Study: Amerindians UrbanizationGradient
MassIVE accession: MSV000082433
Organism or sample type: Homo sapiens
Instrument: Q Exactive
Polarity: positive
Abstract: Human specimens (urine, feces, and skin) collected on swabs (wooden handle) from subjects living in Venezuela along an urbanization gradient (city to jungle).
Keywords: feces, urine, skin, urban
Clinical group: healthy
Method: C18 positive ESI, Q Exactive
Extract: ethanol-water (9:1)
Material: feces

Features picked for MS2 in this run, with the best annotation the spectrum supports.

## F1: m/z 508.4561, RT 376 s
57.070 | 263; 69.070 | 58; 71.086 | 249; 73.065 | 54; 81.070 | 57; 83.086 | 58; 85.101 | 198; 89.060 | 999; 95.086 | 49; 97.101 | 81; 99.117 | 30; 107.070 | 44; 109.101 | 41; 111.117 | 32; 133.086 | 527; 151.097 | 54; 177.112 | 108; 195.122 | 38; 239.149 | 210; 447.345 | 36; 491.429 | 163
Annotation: C28H62NO6+; most likely C28H58O6 as [M+NH4]+. No structure assigned. Likely class: Organooxygen compounds.
Structure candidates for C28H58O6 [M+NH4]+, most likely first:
0.49 2-[2-[2-[2-(2-octadecoxyethoxy)ethoxy]ethoxy]ethoxy]ethanol, CCCCCCCCCCCCCCCCCCOCCOCCOCCOCCOCCO
0.51 not listed
Assigned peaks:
491.429 C28H59O6+ loss of NH3
239.149 C10H23O6+
151.097 C6H15O4+
109.101 C8H13+
107.070 C4H11O3+
97.101 C7H13+
95.086 C7H11+
85.101 C6H13+
83.086 C6H11+
81.070 C6H9+
73.065 C4H9O+
71.086 C5H11+
69.070 C5H9+
57.070 C4H9+

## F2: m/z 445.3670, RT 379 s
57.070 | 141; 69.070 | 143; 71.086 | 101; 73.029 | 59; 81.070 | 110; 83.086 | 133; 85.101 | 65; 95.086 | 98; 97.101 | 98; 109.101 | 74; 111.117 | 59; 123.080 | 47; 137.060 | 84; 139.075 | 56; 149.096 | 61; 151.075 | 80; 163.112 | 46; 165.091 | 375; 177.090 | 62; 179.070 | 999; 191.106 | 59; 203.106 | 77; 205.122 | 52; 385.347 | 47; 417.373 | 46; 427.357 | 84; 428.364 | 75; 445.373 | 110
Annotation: The ion is C29H49O3+.
Assigned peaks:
445.373 precursor
427.357 C29H47O2+ loss of H2O
417.373 C28H49O2+ loss of CO
385.347 C27H45O+ loss of C2H4O2
205.122 C13H17O2+
203.106 C13H15O2+
191.106 C12H15O2+
179.070 C10H11O3+
177.090 C11H13O2+
165.091 C10H13O2+
163.112 C11H15O+
151.075 C9H11O2+
149.096 C10H13O+
139.075 C8H11O2+
137.060 C8H9O2+
123.080 C8H11O+
111.117 C8H15+
109.101 C8H13+
97.101 C7H13+
95.086 C7H11+
85.101 C6H13+
83.086 C6H11+
81.070 C6H9+
73.029 C3H5O2+
71.086 C5H11+
69.070 C5H9+
57.070 C4H9+

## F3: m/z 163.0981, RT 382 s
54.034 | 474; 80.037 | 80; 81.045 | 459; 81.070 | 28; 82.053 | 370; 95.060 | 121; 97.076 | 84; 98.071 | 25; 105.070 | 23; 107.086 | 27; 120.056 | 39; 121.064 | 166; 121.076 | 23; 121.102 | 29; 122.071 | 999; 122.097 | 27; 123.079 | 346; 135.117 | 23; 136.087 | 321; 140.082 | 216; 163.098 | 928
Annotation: The ion is C8H11N4+.
Assigned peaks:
163.098 precursor
136.087 C7H10N3+ loss of HCN
123.079 C6H9N3+•
122.071 C6H8N3+ loss of C2H3N
121.064 C6H7N3+•
97.076 C5H9N2+ loss of C3H2N2
95.060 C5H7N2+ loss of C3H4N2
81.045 C4H5N2+ loss of C4H6N2
54.034 C3H4N+ loss of C5H7N3

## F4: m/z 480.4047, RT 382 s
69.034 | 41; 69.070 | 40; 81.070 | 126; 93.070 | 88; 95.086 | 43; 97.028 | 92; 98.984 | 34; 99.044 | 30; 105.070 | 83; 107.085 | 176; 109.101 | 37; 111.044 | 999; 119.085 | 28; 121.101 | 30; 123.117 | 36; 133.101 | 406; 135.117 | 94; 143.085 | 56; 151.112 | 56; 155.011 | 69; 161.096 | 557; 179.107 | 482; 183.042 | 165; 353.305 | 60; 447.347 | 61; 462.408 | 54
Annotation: C29H54NO4+; most likely C29H50O4 as [M+NH4]+. No structure assigned.
Assigned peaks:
353.305 C22H41O3+ loss of C7H13NO
179.107 C11H15O2+
161.096 C11H13O+
151.112 C10H15O+
143.085 C11H11+
111.044 C6H7O2+
107.085 C8H11+
105.070 C8H9+
97.028 C5H5O2+
95.086 C7H11+
93.070 C7H9+
81.070 C6H9+
69.034 C4H5O+

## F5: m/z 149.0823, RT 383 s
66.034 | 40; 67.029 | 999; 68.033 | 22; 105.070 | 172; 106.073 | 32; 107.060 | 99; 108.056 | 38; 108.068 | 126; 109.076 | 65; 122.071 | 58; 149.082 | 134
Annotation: The ion is C7H9N4+.
Structure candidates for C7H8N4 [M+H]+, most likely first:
0.44 (2,6-dimethylpyrimidin-4-yl)cyanamide, Cc1cc(NC#N)nc(C)n1
0.12 (4,6-Dimethylpyrimidin-2-yl)cyanamide, Cc1cc(C)nc(NC#N)n1
0.09 5,7-dimethyl-[1,2,4]triazolo[1,5-a]pyrimidine, Cc1cc(C)n2ncnc2n1
0.35 not listed
Assigned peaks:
149.082 precursor
122.071 C6H8N3+ loss of HCN
109.076 C6H9N2+ loss of CN2
108.068 C6H8N2+•
107.060 C6H7N2+ loss of CH2N2
67.029 C3H3N2+ loss of C4H6N2

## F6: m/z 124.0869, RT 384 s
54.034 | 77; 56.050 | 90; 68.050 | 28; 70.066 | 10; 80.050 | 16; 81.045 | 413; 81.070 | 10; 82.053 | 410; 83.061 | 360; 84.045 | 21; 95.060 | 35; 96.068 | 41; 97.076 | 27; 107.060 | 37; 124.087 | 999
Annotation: The ion is C6H10N3+.
Assigned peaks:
124.087 precursor
107.060 C6H7N2+ loss of NH3
97.076 C5H9N2+ loss of HCN
95.060 C5H7N2+ loss of CH3N
83.061 C4H7N2+ loss of C2H3N
81.045 C4H5N2+ loss of C2H5N
68.050 C4H6N+ loss of C2H4N2
56.050 C3H6N+ loss of C3H4N2
54.034 C3H4N+ loss of C3H6N2

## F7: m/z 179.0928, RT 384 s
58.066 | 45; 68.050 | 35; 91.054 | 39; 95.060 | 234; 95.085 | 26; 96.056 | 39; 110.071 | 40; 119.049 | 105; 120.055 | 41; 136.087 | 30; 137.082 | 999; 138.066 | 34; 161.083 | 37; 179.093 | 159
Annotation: The ion is C8H11N4O+.
Assigned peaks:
179.093 precursor
137.082 C6H9N4+ loss of C2H2O
110.071 C5H8N3+ loss of C3H3NO
95.060 C5H7N2+ loss of C3H4N2O
58.066 C3H8N+ loss of C5H3N3O

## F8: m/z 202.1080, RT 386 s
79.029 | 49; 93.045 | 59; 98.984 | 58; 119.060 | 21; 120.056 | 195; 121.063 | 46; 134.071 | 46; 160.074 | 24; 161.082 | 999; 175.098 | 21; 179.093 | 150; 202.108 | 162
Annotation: The ion is C10H12N5+.
Assigned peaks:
202.108 precursor
161.082 C8H9N4+ loss of C2H3N
134.071 C7H8N3+ loss of C3H4N2
120.056 C6H6N3+ loss of C4H6N2
93.045 C5H5N2+ loss of C5H7N3
79.029 C4H3N2+ loss of C6H9N3

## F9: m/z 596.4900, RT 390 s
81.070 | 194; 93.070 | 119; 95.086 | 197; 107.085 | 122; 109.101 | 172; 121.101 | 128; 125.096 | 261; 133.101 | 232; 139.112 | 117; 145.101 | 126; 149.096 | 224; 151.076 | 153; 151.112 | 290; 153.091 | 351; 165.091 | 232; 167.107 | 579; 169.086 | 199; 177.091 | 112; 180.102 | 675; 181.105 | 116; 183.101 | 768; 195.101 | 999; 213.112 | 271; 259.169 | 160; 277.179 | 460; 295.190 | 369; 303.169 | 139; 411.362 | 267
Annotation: The ion is C35H66NO6+.
Assigned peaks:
295.190 C17H27O4+
277.179 C17H25O3+
259.169 C17H23O2+
213.112 C11H17O4+
195.101 C11H15O3+
183.101 C10H15O3+
180.102 C10H14NO2+
177.091 C11H13O2+
169.086 C9H13O3+
167.107 C10H15O2+
165.091 C10H13O2+
153.091 C9H13O2+
151.112 C10H15O+
151.076 C9H11O2+
149.096 C10H13O+
145.101 C11H13+
139.112 C9H15O+
125.096 C8H13O+
109.101 C8H13+
107.085 C8H11+
95.086 C7H11+
93.070 C7H9+
81.070 C6H9+

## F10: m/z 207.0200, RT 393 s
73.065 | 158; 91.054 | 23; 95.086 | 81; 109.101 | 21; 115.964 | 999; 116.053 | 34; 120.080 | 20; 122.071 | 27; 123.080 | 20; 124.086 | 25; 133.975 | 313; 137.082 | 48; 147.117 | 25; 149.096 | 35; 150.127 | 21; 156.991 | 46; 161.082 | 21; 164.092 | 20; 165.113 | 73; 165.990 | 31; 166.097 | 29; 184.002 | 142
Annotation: Unknown.

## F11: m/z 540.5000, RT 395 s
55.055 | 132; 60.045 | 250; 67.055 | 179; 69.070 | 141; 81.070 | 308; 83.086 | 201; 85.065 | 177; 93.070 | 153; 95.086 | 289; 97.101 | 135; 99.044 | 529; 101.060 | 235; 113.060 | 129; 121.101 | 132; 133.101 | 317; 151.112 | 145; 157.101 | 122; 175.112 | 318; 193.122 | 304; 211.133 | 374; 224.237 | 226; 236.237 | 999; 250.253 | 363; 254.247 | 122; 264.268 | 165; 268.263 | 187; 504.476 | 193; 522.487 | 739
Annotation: Ion formula probably C33H66NO4+.
Assigned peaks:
522.487 C33H64NO3+ loss of H2O
504.476 C33H62NO2+ loss of 2 H2O
268.263 C17H34NO+
264.268 C18H34N+
254.247 C16H32NO+
250.253 C17H32N+
236.237 C16H30N+
224.237 C15H30N+
211.133 C12H19O3+
193.122 C12H17O2+
175.112 C12H15O+
157.101 C12H13+
151.112 C10H15O+
113.060 C6H9O2+
101.060 C5H9O2+
99.044 C5H7O2+
97.101 C7H13+
95.086 C7H11+
93.070 C7H9+
85.065 C5H9O+
83.086 C6H11+
81.070 C6H9+
69.070 C5H9+
67.055 C5H7+
60.045 C2H6NO+
55.055 C4H7+

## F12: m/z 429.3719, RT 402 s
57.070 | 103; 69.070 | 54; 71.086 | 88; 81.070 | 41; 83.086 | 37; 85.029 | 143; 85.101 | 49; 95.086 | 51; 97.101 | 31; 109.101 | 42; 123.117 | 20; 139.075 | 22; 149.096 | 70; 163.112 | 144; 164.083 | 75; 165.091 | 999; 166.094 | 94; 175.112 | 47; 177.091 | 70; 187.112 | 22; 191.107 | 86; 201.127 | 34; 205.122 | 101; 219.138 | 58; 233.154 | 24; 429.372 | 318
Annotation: The ion is C29H49O2+. Likely class: Prenol lipids.
Assigned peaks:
429.372 precursor
219.138 C14H19O2+
205.122 C13H17O2+
191.107 C12H15O2+
177.091 C11H13O2+
175.112 C12H15O+
165.091 C10H13O2+
163.112 C11H15O+
149.096 C10H13O+
109.101 C8H13+
95.086 C7H11+
85.101 C6H13+
85.029 C4H5O2+
81.070 C6H9+
71.086 C5H11+
69.070 C5H9+
57.070 C4H9+

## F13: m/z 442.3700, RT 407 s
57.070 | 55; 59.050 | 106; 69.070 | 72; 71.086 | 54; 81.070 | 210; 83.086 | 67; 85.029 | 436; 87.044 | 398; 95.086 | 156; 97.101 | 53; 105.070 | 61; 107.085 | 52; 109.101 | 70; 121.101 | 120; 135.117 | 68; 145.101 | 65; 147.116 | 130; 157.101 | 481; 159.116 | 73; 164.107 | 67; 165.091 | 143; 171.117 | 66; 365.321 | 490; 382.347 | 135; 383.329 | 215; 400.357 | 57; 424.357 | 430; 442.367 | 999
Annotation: The ion is C29H48NO2+.
Assigned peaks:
442.367 precursor
424.357 C29H46NO+ loss of H2O
400.357 C27H46NO+ loss of C2H2O
383.329 C27H43O+ loss of C2H5NO
382.347 C27H44N+ loss of C2H4O2
365.321 C27H41+ loss of C2H7NO2
171.117 C13H15+
165.091 C10H13O2+
164.107 C10H14NO+
159.116 C12H15+
157.101 C12H13+
147.116 C11H15+
145.101 C11H13+
109.101 C8H13+
107.085 C8H11+
105.070 C8H9+
97.101 C7H13+
95.086 C7H11+
87.044 C4H7O2+
85.029 C4H5O2+
83.086 C6H11+
81.070 C6H9+
71.086 C5H11+
69.070 C5H9+
59.050 C3H7O+
57.070 C4H9+

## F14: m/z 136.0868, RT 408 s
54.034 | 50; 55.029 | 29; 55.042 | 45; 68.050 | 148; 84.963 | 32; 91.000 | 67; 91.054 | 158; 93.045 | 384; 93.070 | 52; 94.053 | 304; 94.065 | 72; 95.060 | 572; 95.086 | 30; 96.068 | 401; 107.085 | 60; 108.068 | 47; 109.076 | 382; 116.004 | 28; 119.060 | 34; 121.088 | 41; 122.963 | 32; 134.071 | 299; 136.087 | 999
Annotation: The ion is C7H10N3+.
Assigned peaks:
136.087 precursor
119.060 C7H7N2+ loss of NH3
109.076 C6H9N2+ loss of HCN
95.060 C5H7N2+ loss of C2H3N
94.065 C6H8N+ loss of CH2N2
94.053 C5H6N2+•
93.045 C5H5N2+ loss of C2H5N
68.050 C4H6N+ loss of C3H4N2
55.029 C2H3N2+ loss of C5H7N
54.034 C3H4N+ loss of C4H6N2

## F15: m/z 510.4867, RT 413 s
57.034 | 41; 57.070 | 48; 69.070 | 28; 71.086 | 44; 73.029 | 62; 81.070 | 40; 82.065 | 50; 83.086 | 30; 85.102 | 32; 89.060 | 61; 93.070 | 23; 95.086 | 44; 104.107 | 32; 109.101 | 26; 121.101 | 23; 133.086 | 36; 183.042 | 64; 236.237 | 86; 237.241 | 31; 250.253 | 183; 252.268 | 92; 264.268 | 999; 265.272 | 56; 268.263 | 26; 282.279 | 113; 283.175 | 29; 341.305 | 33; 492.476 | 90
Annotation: Lipid: Cer 18:1;O2/14:0 (C32H63NO3, [M+H]+).
Assigned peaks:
492.476 C32H62NO2+ loss of H2O
282.279 C18H36NO+
264.268 C18H34N+
252.268 C17H34N+
250.253 C17H32N+
236.237 C16H30N+
95.086 C7H11+
82.065 C5H8N+
81.070 C6H9+
73.029 C3H5O2+
71.086 C5H11+
57.070 C4H9+
57.034 C3H5O+

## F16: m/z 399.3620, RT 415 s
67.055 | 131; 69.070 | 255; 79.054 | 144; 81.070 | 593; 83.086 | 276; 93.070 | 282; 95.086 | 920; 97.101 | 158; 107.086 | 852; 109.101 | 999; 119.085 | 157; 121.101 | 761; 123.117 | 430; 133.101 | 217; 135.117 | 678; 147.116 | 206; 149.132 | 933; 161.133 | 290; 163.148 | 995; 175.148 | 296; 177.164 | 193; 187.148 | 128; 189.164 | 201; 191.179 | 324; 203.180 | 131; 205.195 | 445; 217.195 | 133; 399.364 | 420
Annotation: C28H47O+; most likely C28H46O as [M+H]+. No structure assigned.
Assigned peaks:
399.364 precursor
217.195 C16H25+ loss of C12H22O
205.195 C15H25+ loss of C13H22O
203.180 C15H23+ loss of C13H24O
191.179 C14H23+
189.164 C14H21+
187.148 C14H19+
177.164 C13H21+
175.148 C13H19+
163.148 C12H19+
161.133 C12H17+
149.132 C11H17+
147.116 C11H15+
123.117 C9H15+
119.085 C9H11+
109.101 C8H13+
107.086 C8H11+
97.101 C7H13+
95.086 C7H11+
93.070 C7H9+
83.086 C6H11+
81.070 C6H9+
79.054 C6H7+
69.070 C5H9+
67.055 C5H7+

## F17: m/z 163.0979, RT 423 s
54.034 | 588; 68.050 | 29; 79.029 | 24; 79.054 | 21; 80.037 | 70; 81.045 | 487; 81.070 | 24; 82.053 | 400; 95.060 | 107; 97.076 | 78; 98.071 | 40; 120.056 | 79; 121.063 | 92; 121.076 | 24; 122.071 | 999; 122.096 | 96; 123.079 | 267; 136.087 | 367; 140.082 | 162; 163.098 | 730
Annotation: The ion is C8H11N4+.
Assigned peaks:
163.098 precursor
136.087 C7H10N3+ loss of HCN
123.079 C6H9N3+•
122.071 C6H8N3+ loss of C2H3N
120.056 C6H6N3+ loss of C2H5N
98.071 C4H8N3+ loss of C4H3N
97.076 C5H9N2+ loss of C3H2N2
95.060 C5H7N2+ loss of C3H4N2
81.045 C4H5N2+ loss of C4H6N2
54.034 C3H4N+ loss of C5H7N3

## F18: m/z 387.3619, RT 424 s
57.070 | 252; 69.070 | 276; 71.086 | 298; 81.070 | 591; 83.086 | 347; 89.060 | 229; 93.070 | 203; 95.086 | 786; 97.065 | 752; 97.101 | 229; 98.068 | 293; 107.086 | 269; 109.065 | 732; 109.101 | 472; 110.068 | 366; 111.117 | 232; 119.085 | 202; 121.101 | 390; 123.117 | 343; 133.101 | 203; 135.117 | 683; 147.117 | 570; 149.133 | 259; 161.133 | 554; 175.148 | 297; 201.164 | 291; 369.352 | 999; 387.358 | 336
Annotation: C27H47O+; most likely C27H46O as [M+H]+. No structure assigned. Likely class: Steroids and steroid derivatives.
Structure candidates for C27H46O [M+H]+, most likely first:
0.30 Cholestan-3-One, CC(C)CCCC(C)C1CCC2C3CCC4CC(=O)CCC4(C)C3CCC12C
0.10 CC(C)CCCC(C)C1CC2C3CC=C4CC(O)CCC4(C)C3CCC2(C)C1
0.03 CCC(CC)CC(C)C1CCC2C3CC=C4CC(O)CCC4(C)C3CCC12C
0.03 CC(C)CCCC(C)C1CCC2C3C(O)CC4=CCCCC4(C)C3CCC12C
0.54 not listed
Assigned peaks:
387.358 precursor
369.352 C27H45+ loss of H2O
201.164 C15H21+ loss of C12H26O
175.148 C13H19+
161.133 C12H17+
149.133 C11H17+
147.117 C11H15+
123.117 C9H15+
119.085 C9H11+
111.117 C8H15+
109.101 C8H13+
109.065 C7H9O+
107.086 C8H11+
97.101 C7H13+
97.065 C6H9O+
95.086 C7H11+
93.070 C7H9+
83.086 C6H11+
81.070 C6H9+
71.086 C5H11+
69.070 C5H9+
57.070 C4H9+

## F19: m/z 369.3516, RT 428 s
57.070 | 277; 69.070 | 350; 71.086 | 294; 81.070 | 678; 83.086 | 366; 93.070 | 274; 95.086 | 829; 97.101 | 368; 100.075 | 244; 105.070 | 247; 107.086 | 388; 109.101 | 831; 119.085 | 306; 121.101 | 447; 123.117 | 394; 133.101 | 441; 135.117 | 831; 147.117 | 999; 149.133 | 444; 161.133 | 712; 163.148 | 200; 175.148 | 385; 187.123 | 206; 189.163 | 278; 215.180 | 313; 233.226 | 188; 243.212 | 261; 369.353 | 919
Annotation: The ion is C27H45+. Likely class: Steroids and steroid derivatives.
Assigned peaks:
369.353 precursor
243.212 C18H27+ loss of C9H18
233.226 C17H29+ loss of C10H16
215.180 C16H23+ loss of C11H22
189.163 C14H21+ loss of C13H24
175.148 C13H19+ loss of C14H26
163.148 C12H19+
161.133 C12H17+
149.133 C11H17+
147.117 C11H15+
123.117 C9H15+
119.085 C9H11+
109.101 C8H13+
107.086 C8H11+
105.070 C8H9+
97.101 C7H13+
95.086 C7H11+
93.070 C7H9+
83.086 C6H11+
81.070 C6H9+
71.086 C5H11+
69.070 C5H9+
57.070 C4H9+

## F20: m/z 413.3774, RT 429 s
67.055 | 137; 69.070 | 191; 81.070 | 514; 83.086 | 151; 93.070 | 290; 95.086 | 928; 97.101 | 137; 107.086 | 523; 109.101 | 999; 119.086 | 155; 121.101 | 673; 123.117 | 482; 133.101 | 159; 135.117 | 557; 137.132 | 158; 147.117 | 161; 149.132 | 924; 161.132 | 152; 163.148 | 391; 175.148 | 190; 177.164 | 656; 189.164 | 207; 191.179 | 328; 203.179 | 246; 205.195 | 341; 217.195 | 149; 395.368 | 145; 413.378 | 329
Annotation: C29H49O+; most likely C29H48O as [M+H]+. No structure assigned. Likely class: Steroids and steroid derivatives.
Assigned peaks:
413.378 precursor
395.368 C29H47+ loss of H2O
217.195 C16H25+ loss of C13H24O
205.195 C15H25+
203.179 C15H23+
191.179 C14H23+
189.164 C14H21+
177.164 C13H21+
175.148 C13H19+
163.148 C12H19+
161.132 C12H17+
149.132 C11H17+
147.117 C11H15+
137.132 C10H17+
123.117 C9H15+
119.086 C9H11+
109.101 C8H13+
107.086 C8H11+
97.101 C7H13+
95.086 C7H11+
93.070 C7H9+
83.086 C6H11+
81.070 C6H9+
69.070 C5H9+
67.055 C5H7+
